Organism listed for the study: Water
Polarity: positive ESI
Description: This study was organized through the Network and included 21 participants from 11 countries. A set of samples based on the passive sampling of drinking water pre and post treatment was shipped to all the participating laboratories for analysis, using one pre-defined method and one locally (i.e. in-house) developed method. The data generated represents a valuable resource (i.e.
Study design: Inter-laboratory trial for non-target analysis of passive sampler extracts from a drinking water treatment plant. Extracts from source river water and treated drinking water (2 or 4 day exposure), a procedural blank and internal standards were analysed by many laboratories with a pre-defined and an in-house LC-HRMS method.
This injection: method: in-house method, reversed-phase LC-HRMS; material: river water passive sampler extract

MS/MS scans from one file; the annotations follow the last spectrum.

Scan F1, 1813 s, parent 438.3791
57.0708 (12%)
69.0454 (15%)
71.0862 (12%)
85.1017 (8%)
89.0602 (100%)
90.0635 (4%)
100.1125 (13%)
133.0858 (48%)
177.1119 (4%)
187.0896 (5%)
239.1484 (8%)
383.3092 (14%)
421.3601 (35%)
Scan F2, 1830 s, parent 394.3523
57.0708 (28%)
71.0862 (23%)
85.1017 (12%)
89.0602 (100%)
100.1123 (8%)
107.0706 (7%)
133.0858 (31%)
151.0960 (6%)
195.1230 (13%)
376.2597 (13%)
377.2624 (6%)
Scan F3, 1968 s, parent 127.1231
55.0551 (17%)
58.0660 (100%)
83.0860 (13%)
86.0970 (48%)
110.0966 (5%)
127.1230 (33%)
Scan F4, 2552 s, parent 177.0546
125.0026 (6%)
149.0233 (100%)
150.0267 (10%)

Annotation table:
F1 (438.3791): Main product ions: 71.0862 C5H11+, 57.0708 C4H9+. C23H52NO6+; most likely C23H48O6 as [M+NH4]+. No structure assigned. Estimated probability 0.92.
Ranked candidates for C23H48O6 [M+NH4]+: 2-[2-[2-[2-(2-tridecoxyethoxy)ethoxy]ethoxy]ethoxy]ethanol, CCCCCCCCCCCCCOCCOCCOCCOCCOCCO: 30% | not listed: 70%
F2 (394.3523): C21H48NO5+; most likely C21H44O5 as [M+NH4]+. No structure assigned. Class: Organooxygen compounds.
Ranked candidates for C21H44O5 [M+NH4]+: 2-[2-[2-(2-tridecoxyethoxy)ethoxy]ethoxy]ethanol, CCCCCCCCCCCCCOCCOCCOCCOCCO: 30% | 2-[2-[2-[2-(11-methyldodecoxy)ethoxy]ethoxy]ethoxy]ethanol, CC(C)CCCCCCCCCCOCCOCCOCCOCCO: 5% | not listed: 65%
F3 (127.1231): Ion formula C7H15N2+; adduct and structure open.
F4 (177.0546): Ion formula C10H9O3+; adduct and structure open. Possibly formed in the source.
